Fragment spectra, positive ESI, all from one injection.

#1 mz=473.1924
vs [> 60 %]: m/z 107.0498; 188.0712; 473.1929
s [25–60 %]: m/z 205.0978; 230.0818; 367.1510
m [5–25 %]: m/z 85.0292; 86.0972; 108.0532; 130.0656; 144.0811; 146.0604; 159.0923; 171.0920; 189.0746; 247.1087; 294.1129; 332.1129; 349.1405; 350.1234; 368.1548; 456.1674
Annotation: Ion C24H29N2O8+, likely [M+H]+ of C24H28N2O8; structure open. Retention time: 7.2 min.
Annotated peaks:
  m/z 85.0292 C4H5O2+
  m/z 86.0972 C5H12N+
  m/z 107.0498 C7H7O+
  m/z 130.0656 C9H8N+
  m/z 144.0811 C10H10N+
  m/z 146.0604 C9H8NO+
  m/z 159.0923 C10H11N2+
  m/z 171.0920 C11H11N2+
  m/z 188.0712 C11H10NO2+
  m/z 205.0978 C11H13N2O2+
  m/z 230.0818 C13H12NO3+
  m/z 247.1087 C13H15N2O3+
  m/z 349.1405 C17H21N2O6+
  m/z 367.1510 C17H23N2O7+
  m/z 456.1674 C24H26NO8+ loss of NH3
  m/z 473.1929 precursor

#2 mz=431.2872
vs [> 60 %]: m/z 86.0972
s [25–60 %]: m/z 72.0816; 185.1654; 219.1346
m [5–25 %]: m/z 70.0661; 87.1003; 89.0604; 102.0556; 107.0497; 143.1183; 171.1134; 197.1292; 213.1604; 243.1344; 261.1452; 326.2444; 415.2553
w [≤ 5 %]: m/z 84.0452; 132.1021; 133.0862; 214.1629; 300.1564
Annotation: Ion C20H39N4O6+, likely [M+H]+ of C20H38N4O6; structure open. Retention time: 7.2 min.
Annotated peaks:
  m/z 70.0661 C4H8N+
  m/z 72.0816 C4H10N+
  m/z 84.0452 C4H6NO+
  m/z 86.0972 C5H12N+
  m/z 89.0604 C4H9O2+
  m/z 102.0556 C4H8NO2+
  m/z 107.0497 C7H7O+
  m/z 132.1021 C6H14NO2+
  m/z 133.0862 C6H13O3+
  m/z 143.1183 C7H15N2O+
  m/z 171.1134 C8H15N2O2+
  m/z 185.1654 C10H21N2O+
  m/z 197.1292 C10H17N2O2+
  m/z 213.1604 C11H21N2O2+
  m/z 219.1346 C9H19N2O4+
  m/z 243.1344 C11H19N2O4+
  m/z 261.1452 C11H21N2O5+
  m/z 300.1564 C13H22N3O5+

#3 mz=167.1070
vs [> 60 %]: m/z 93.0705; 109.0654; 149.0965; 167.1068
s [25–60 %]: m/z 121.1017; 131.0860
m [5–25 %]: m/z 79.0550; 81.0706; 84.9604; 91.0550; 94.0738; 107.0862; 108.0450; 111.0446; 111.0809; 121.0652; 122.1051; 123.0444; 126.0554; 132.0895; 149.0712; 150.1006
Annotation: Composition C10H15O2+; not identified further. Possibly formed in the source. Retention time: 6.9 min.
Annotated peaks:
  m/z 79.0550 C6H7+ loss of C4H8O2
  m/z 81.0706 C6H9+ loss of C4H6O2
  m/z 91.0550 C7H7+ loss of C3H8O2
  m/z 93.0705 C7H9+ loss of C3H6O2
  m/z 107.0862 C8H11+ loss of C2H4O2
  m/z 109.0654 C7H9O+ loss of C3H6O
  m/z 111.0446 C6H7O2+ loss of C4H8
  m/z 111.0809 C7H11O+ loss of C3H4O
  m/z 121.0652 C8H9O+ loss of C2H6O
  m/z 121.1017 C9H13+ loss of CH2O2
  m/z 123.0444 C7H7O2+ loss of C3H8
  m/z 131.0860 C10H11+ loss of 2 H2O
  m/z 149.0965 C10H13O+ loss of H2O
  m/z 167.1068 precursor

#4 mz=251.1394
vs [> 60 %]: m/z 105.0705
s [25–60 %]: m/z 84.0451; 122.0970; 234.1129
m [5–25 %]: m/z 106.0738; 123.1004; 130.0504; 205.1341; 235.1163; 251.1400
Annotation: Ion C13H19N2O3+, likely [M+H]+ of C13H18N2O3; structure open. Retention time: 6.9 min.
Candidates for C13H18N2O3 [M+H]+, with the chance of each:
  2-amino-5-oxo-5-(2-phenylethylamino)pentanoic acid, NC(CCC(=O)NCCc1ccccc1)C(=O)O (in silico) (23%)
  other (77%)
Annotated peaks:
  m/z 84.0451 C4H6NO+
  m/z 105.0705 C8H9+
  m/z 122.0970 C8H12N+
  m/z 130.0504 C5H8NO3+
  m/z 205.1341 C12H17N2O+ loss of CH2O2
  m/z 234.1129 C13H16NO3+ loss of NH3
  m/z 251.1400 precursor

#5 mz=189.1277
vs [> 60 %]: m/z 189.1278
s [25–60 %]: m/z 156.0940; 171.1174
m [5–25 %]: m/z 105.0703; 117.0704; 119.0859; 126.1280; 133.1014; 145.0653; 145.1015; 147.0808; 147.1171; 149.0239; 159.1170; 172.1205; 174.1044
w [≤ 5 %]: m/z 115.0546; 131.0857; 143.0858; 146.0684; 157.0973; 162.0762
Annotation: Composition C13H17O+; not identified further. Retention time: 7.0 min.
Annotated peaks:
  m/z 105.0703 C8H9+ loss of C5H8O
  m/z 115.0546 C9H7+ loss of C4H10O
  m/z 117.0704 C9H9+ loss of C4H8O
  m/z 119.0859 C9H11+ loss of C4H6O
  m/z 131.0857 C10H11+ loss of C3H6O
  m/z 133.1014 C10H13+ loss of C3H4O
  m/z 143.0858 C11H11+ loss of C2H6O
  m/z 145.0653 C10H9O+ loss of C3H8
  m/z 145.1015 C11H13+ loss of C2H4O
  m/z 147.0808 C10H11O+ loss of C3H6
  m/z 147.1171 C11H15+ loss of C2H2O
  m/z 156.0940 C12H12+•
  m/z 159.1170 C12H15+ loss of CH2O
  m/z 171.1174 C13H15+ loss of H2O
  m/z 174.1044 C12H14O+•
  m/z 189.1278 precursor

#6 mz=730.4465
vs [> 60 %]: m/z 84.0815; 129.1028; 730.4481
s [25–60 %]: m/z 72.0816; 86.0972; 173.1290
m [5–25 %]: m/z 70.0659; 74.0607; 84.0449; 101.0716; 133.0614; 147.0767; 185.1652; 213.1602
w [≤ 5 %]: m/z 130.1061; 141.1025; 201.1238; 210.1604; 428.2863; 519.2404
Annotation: Ion C32H60N9O10+, likely [M+H]+ of C32H59N9O10; structure open. Retention time: 6.9 min.
Annotated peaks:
  m/z 70.0659 C4H8N+
  m/z 72.0816 C4H10N+
  m/z 74.0607 C3H8NO+
  m/z 84.0449 C4H6NO+
  m/z 84.0815 C5H10N+
  m/z 86.0972 C5H12N+
  m/z 101.0716 C4H9N2O+
  m/z 129.1028 C6H13N2O+
  m/z 133.0614 C4H9N2O3+
  m/z 147.0767 C5H11N2O3+
  m/z 173.1290 C8H17N2O2+
  m/z 185.1652 C10H21N2O+
  m/z 213.1602 C11H21N2O2+
  m/z 730.4481 precursor

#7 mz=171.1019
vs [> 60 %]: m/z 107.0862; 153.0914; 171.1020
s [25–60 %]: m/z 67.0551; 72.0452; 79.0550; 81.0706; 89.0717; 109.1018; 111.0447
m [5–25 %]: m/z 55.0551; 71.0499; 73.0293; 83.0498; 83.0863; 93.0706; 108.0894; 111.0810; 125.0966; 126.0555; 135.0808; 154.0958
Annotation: Ion C9H15O3+, likely [M+H]+ of C9H14O3; structure open. Retention time: 6.9 min.
Annotated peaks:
  m/z 55.0551 C4H7+
  m/z 67.0551 C5H7+
  m/z 71.0499 C4H7O+
  m/z 73.0293 C3H5O2+ loss of C6H10O
  m/z 79.0550 C6H7+ loss of C3H8O3
  m/z 81.0706 C6H9+ loss of C3H6O3
  m/z 83.0498 C5H7O+ loss of C4H8O2
  m/z 83.0863 C6H11+ loss of C3H4O3
  m/z 93.0706 C7H9+ loss of C2H6O3
  m/z 107.0862 C8H11+ loss of CH2O2 + H2O
  m/z 109.1018 C8H13+ loss of CH2O3
  m/z 111.0447 C6H7O2+ loss of C3H8O
  m/z 111.0810 C7H11O+ loss of C2H4O2
  m/z 125.0966 C8H13O+ loss of CH2O2
  m/z 135.0808 C9H11O+ loss of 2 H2O
  m/z 153.0914 C9H13O2+ loss of H2O
  m/z 171.1020 precursor

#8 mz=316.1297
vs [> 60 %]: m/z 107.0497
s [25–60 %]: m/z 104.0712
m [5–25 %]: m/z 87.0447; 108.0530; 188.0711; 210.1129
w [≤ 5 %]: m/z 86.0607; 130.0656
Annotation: Composition C16H18N3O4+; not identified further. Retention time: 6.9 min.
Annotated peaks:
  m/z 87.0447 C4H7O2+
  m/z 104.0712 C4H10NO2+
  m/z 107.0497 C7H7O+
  m/z 130.0656 C9H8N+
  m/z 188.0711 C11H10NO2+

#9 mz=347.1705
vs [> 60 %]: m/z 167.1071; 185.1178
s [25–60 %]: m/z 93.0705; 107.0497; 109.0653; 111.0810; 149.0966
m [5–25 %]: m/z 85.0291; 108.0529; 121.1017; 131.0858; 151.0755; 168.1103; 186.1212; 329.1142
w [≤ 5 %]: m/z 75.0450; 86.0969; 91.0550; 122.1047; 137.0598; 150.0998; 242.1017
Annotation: Ion C16H27O8+, likely [M+H]+ of C16H26O8; structure open. Retention time: 6.9 min.
Annotated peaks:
  m/z 85.0291 C4H5O2+
  m/z 91.0550 C7H7+
  m/z 93.0705 C7H9+
  m/z 107.0497 C7H7O+
  m/z 109.0653 C7H9O+
  m/z 111.0810 C7H11O+
  m/z 121.1017 C9H13+
  m/z 131.0858 C10H11+
  m/z 149.0966 C10H13O+
  m/z 151.0755 C9H11O2+
  m/z 167.1071 C10H15O2+
  m/z 185.1178 C10H17O3+

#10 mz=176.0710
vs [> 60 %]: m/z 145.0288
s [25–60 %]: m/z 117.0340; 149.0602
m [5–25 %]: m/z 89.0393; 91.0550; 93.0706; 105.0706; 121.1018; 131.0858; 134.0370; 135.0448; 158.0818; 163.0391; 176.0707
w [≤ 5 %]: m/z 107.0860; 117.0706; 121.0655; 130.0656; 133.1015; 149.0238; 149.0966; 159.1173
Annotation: Composition C10H10NO2+; not identified further. Retention time: 6.9 min.
Annotated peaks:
  m/z 89.0393 C7H5+ loss of C3H5NO2
  m/z 91.0550 C7H7+ loss of C3H3NO2
  m/z 93.0706 C7H9+ loss of C3HNO2
  m/z 105.0706 C8H9+ loss of C2HNO2
  m/z 117.0340 C8H5O+ loss of C2H5NO
  m/z 117.0706 C9H9+ loss of CHNO2
  m/z 121.0655 C8H9O+ loss of C2HNO
  m/z 130.0656 C9H8N+ loss of CH2O2
  m/z 135.0448 C8H7O2+ loss of C2H3N
  m/z 145.0288 C9H5O2+ loss of CH5N
  m/z 149.0602 C9H9O2+ loss of HCN
  m/z 176.0707 precursor

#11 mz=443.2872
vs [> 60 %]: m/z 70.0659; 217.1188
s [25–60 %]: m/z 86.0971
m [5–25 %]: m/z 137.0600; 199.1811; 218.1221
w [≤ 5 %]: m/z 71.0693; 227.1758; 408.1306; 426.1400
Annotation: Ion C21H39N4O6+, likely [M+H]+ of C21H38N4O6; structure open. Retention time: 6.9 min.
Candidates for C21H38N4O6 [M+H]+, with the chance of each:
  CCC(C)C(N)C(=O)NC(C(=O)N1CCCC1C(=O)NC(C(=O)O)C(C)O)C(C)CC (in silico) (5%)
  CCC(C)C(NC(=O)C(N)CC(C)C)C(=O)N1CCCC1C(=O)NC(C(=O)O)C(C)O (in silico) (4%)
  CCC(C)C(N)C(=O)NC(CC(C)C)C(=O)N1CCCC1C(=O)NC(C(=O)O)C(C)O (in silico) (3%)
  other (88%)
Annotated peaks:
  m/z 70.0659 C4H8N+
  m/z 86.0971 C5H12N+
  m/z 137.0600 C8H9O2+
  m/z 199.1811 C11H23N2O+
  m/z 217.1188 C9H17N2O4+

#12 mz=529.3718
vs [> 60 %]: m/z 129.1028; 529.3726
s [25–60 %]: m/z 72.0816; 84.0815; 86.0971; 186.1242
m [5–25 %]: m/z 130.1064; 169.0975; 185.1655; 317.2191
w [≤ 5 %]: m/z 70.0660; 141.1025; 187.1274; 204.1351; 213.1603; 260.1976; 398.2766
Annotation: Ion C25H49N6O6+, likely [M+H]+ of C25H48N6O6; structure open. Retention time: 7.2 min.
Annotated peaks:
  m/z 72.0816 C4H10N+
  m/z 84.0815 C5H10N+
  m/z 86.0971 C5H12N+
  m/z 129.1028 C6H13N2O+
  m/z 141.1025 C7H13N2O+
  m/z 169.0975 C8H13N2O2+
  m/z 185.1655 C10H21N2O+
  m/z 186.1242 C8H16N3O2+
  m/z 204.1351 C8H18N3O3+
  m/z 260.1976 C12H26N3O3+
  m/z 317.2191 C14H29N4O4+
  m/z 529.3726 precursor

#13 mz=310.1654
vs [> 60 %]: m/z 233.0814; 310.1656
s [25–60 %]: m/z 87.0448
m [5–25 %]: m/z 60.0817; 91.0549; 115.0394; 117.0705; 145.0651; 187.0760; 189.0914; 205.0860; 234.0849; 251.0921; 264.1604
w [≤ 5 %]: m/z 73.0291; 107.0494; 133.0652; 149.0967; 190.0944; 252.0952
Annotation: Composition C16H24NO5+; not identified further. Retention time: 7.2 min.
Annotated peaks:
  m/z 60.0817 C3H10N+
  m/z 87.0448 C4H7O2+
  m/z 91.0549 C7H7+
  m/z 115.0394 C5H7O3+
  m/z 117.0705 C9H9+
  m/z 133.0652 C9H9O+
  m/z 145.0651 C10H9O+
  m/z 189.0914 C12H13O2+
  m/z 205.0860 C12H13O3+
  m/z 233.0814 C13H13O4+ loss of C3H11NO
  m/z 251.0921 C13H15O5+ loss of C3H9N
  m/z 264.1604 C15H22NO3+ loss of CH2O2
  m/z 310.1656 precursor

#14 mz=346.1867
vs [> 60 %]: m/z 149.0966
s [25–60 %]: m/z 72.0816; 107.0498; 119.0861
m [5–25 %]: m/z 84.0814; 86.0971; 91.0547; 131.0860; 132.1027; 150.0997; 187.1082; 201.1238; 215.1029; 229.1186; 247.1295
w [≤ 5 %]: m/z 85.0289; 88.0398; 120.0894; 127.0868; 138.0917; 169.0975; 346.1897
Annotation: Composition C16H28NO7+; not identified further. Retention time: 7.2 min.
Annotated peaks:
  m/z 91.0547 C7H7+
  m/z 107.0498 C7H7O+
  m/z 119.0861 C9H11+
  m/z 131.0860 C10H11+
  m/z 149.0966 C10H13O+
  m/z 346.1897 precursor

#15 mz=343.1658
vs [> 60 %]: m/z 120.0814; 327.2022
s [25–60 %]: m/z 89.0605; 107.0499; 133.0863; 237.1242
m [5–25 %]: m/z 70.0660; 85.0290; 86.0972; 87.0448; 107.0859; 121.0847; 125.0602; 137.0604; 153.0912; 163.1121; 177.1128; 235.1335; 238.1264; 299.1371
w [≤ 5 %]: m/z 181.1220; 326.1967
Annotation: Ion C19H23N2O4+, likely [M+H]+ of C19H22N2O4; structure open. Retention time: 7.2 min.
Annotated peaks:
  m/z 70.0660 C4H8N+
  m/z 85.0290 C4H5O2+
  m/z 86.0972 C5H12N+
  m/z 87.0448 C4H7O2+
  m/z 107.0499 C7H7O+
  m/z 107.0859 C8H11+
  m/z 120.0814 C8H10N+
  m/z 125.0602 C7H9O2+
  m/z 137.0604 C8H9O2+
  m/z 153.0912 C9H13O2+
  m/z 163.1121 C11H15O+
  m/z 235.1335 C14H19O3+
  m/z 237.1242 C12H17N2O3+

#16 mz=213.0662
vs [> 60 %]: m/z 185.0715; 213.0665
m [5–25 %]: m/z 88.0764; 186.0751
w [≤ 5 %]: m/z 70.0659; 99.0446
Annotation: Ion C12H9N2O2+, likely [M+H]+ of C12H8N2O2; structure open. Retention time: 7.2 min.
Candidates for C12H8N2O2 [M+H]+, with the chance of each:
  9H-pyrido[3,4-b]indole-3-carboxylic acid, O=C(O)c1cc2c(cn1)[nH]c1ccccc12 (24%)
  1,6-Phenazinediol, O=c1cccc2[nH]c3c(O)cccc3nc1-2 (5%)
  other (71%)
Annotated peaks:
  m/z 185.0715 C11H9N2O+ loss of CO
  m/z 213.0665 precursor

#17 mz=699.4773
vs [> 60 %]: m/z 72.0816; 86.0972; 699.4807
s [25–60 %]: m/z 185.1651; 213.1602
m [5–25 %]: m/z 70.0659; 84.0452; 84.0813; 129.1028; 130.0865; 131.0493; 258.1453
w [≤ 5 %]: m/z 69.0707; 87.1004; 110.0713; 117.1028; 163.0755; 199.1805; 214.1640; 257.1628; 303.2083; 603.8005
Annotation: Ion C33H63N8O8+, likely [M+H]+ of C33H62N8O8; structure open. Retention time: 7.1 min.
Annotated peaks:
  m/z 70.0659 C4H8N+
  m/z 72.0816 C4H10N+
  m/z 84.0452 C4H6NO+
  m/z 84.0813 C5H10N+
  m/z 86.0972 C5H12N+
  m/z 129.1028 C6H13N2O+
  m/z 130.0865 C6H12NO2+
  m/z 131.0493 C9H7O+
  m/z 163.0755 C10H11O2+
  m/z 185.1651 C10H21N2O+
  m/z 213.1602 C11H21N2O2+
  m/z 257.1628 C11H21N4O3+
  m/z 699.4807 precursor

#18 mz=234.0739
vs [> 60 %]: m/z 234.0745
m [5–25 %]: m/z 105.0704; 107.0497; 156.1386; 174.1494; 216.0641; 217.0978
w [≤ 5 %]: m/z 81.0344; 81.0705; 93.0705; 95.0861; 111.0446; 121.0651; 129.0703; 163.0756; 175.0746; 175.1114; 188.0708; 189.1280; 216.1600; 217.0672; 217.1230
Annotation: Ion C10H13NNaO4+, likely [M+Na]+ of C10H13NO4; structure open. Retention time: 7.0 min.
Annotated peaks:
  m/z 81.0344 C5H5O+
  m/z 81.0705 C6H9+
  m/z 93.0705 C7H9+
  m/z 95.0861 C7H11+
  m/z 105.0704 C8H9+
  m/z 107.0497 C7H7O+
  m/z 111.0446 C6H7O2+
  m/z 121.0651 C8H9O+
  m/z 163.0756 C10H11O2+ loss of H2NNaO2
  m/z 175.0746 C9H12NaO2+ loss of CHNO2
  m/z 216.0641 C10H11NNaO3+ loss of H2O
  m/z 234.0745 precursor

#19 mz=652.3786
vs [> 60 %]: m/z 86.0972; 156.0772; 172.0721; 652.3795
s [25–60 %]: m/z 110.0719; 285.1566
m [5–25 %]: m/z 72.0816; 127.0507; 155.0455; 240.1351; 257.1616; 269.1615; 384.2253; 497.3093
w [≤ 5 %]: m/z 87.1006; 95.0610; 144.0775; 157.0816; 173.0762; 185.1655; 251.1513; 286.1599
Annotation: Ion C29H50N9O8+, likely [M+H]+ of C29H49N9O8; structure open. Retention time: 7.1 min.
Annotated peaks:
  m/z 72.0816 C4H10N+
  m/z 86.0972 C5H12N+
  m/z 110.0719 C5H8N3+
  m/z 127.0507 C5H7N2O2+
  m/z 144.0775 C5H10N3O2+
  m/z 155.0455 C6H7N2O3+
  m/z 156.0772 C6H10N3O2+
  m/z 172.0721 C6H10N3O3+
  m/z 185.1655 C10H21N2O+
  m/z 240.1351 C11H18N3O3+
  m/z 257.1616 C11H21N4O3+
  m/z 384.2253 C17H30N5O5+
  m/z 652.3795 precursor

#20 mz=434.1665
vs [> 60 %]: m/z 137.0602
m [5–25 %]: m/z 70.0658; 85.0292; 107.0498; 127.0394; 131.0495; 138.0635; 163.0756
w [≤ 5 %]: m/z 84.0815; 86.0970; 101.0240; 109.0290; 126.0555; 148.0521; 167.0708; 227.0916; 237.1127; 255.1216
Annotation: Ion C18H28NO11+, likely [M+NH4]+ of C18H24O11; structure open. Retention time: 6.9 min.
Annotated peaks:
  m/z 85.0292 C4H5O2+
  m/z 107.0498 C7H7O+
  m/z 127.0394 C6H7O3+
  m/z 131.0495 C9H7O+
  m/z 137.0602 C8H9O2+
  m/z 163.0756 C10H11O2+
  m/z 227.0916 C11H15O5+
  m/z 237.1127 C13H17O4+

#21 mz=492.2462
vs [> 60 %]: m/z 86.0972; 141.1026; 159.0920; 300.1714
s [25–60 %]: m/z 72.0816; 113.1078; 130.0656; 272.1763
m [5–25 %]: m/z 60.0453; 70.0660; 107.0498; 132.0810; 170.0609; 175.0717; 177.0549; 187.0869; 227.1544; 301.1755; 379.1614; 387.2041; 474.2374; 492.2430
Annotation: Ion C23H34N5O7+, likely [M+H]+ of C23H33N5O7; structure open. Retention time: 6.9 min.
Candidates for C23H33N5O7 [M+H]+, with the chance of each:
  CCC(C)C(N)C(=O)NC(Cc1c[nH]c2ccccc12)C(=O)NC(CO)C(=O)NC(CO)C(=O)O (in silico) (17%)
  other (83%)
Annotated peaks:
  m/z 60.0453 C2H6NO+
  m/z 70.0660 C4H8N+
  m/z 72.0816 C4H10N+
  m/z 86.0972 C5H12N+
  m/z 107.0498 C7H7O+
  m/z 113.1078 C6H13N2+
  m/z 130.0656 C9H8N+
  m/z 132.0810 C9H10N+
  m/z 141.1026 C7H13N2O+
  m/z 159.0920 C10H11N2+
  m/z 170.0609 C11H8NO+
  m/z 175.0717 C6H11N2O4+
  m/z 177.0549 C10H9O3+
  m/z 187.0869 C11H11N2O+
  m/z 272.1763 C16H22N3O+
  m/z 300.1714 C17H22N3O2+
  m/z 387.2041 C20H27N4O4+
  m/z 474.2374 C23H32N5O6+ loss of H2O
  m/z 492.2430 precursor

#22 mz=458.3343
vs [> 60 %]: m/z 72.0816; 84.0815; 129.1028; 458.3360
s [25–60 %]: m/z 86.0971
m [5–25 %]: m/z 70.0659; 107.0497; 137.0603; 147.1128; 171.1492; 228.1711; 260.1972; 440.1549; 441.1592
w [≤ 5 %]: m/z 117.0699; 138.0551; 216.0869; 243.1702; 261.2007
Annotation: Ion C22H44N5O5+, likely [M+H]+ of C22H43N5O5; structure open. Retention time: 7.1 min.
Annotated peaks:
  m/z 70.0659 C4H8N+
  m/z 72.0816 C4H10N+
  m/z 84.0815 C5H10N+
  m/z 86.0971 C5H12N+
  m/z 107.0497 C7H7O+
  m/z 129.1028 C6H13N2O+
  m/z 137.0603 C8H9O2+
  m/z 138.0551 C7H8NO2+
  m/z 147.1128 C6H15N2O2+
  m/z 171.1492 C9H19N2O+
  m/z 228.1711 C11H22N3O2+
  m/z 458.3360 precursor

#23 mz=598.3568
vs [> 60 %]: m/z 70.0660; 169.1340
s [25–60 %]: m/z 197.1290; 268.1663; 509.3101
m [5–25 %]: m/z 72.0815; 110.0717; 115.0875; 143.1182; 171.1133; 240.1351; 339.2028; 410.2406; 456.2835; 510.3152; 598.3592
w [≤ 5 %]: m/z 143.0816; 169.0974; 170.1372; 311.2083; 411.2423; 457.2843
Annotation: Ion C27H48N7O8+, likely [M+H]+ of C27H47N7O8; structure open. Retention time: 7.0 min.
Annotated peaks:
  m/z 70.0660 C4H8N+
  m/z 72.0815 C4H10N+
  m/z 110.0717 C5H8N3+
  m/z 115.0875 C5H11N2O+
  m/z 143.1182 C7H15N2O+
  m/z 169.1340 C9H17N2O+
  m/z 171.1133 C8H15N2O2+
  m/z 197.1290 C10H17N2O2+
  m/z 240.1351 C11H18N3O3+
  m/z 268.1663 C13H22N3O3+
  m/z 311.2083 C14H31O7+
  m/z 339.2028 C15H31O8+
  m/z 456.2835 C21H38N5O6+
  m/z 509.3101 C24H41N6O6+ loss of C3H7NO2
  m/z 598.3592 precursor

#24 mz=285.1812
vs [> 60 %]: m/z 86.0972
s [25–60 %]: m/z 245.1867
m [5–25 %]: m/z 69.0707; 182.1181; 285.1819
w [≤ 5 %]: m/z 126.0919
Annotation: Composition C14H25N2O4+; not identified further. Retention time: 7.0 min.
Annotated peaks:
  m/z 69.0707 C5H9+
  m/z 86.0972 C5H12N+
  m/z 182.1181 C10H16NO2+
  m/z 285.1819 precursor

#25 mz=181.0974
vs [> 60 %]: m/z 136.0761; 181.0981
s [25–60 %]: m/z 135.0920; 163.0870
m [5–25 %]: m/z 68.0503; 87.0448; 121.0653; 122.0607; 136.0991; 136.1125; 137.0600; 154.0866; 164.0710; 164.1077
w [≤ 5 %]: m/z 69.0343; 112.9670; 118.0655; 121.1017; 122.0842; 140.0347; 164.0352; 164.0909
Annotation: Composition C9H13N2O2+; not identified further. Retention time: 6.9 min.
Annotated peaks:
  m/z 68.0503 C4H6N+
  m/z 69.0343 C4H5O+
  m/z 87.0448 C4H7O2+ loss of C5H6N2
  m/z 118.0655 C8H8N+ loss of CH5NO2
  m/z 121.0653 C8H9O+ loss of CH4N2O
  m/z 122.0607 C7H8NO+ loss of C2H5NO
  m/z 135.0920 C8H11N2+ loss of CH2O2
  m/z 136.0761 C8H10NO+ loss of CH3NO
  m/z 137.0600 C8H9O2+ loss of CH4N2
  m/z 154.0866 C8H12NO2+ loss of HCN
  m/z 163.0870 C9H11N2O+ loss of H2O
  m/z 164.0710 C9H10NO2+ loss of NH3
  m/z 181.0981 precursor

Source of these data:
Organism: Cyrtopodium glutiniferum
Acquired on: Q Exactive Plus
Preparation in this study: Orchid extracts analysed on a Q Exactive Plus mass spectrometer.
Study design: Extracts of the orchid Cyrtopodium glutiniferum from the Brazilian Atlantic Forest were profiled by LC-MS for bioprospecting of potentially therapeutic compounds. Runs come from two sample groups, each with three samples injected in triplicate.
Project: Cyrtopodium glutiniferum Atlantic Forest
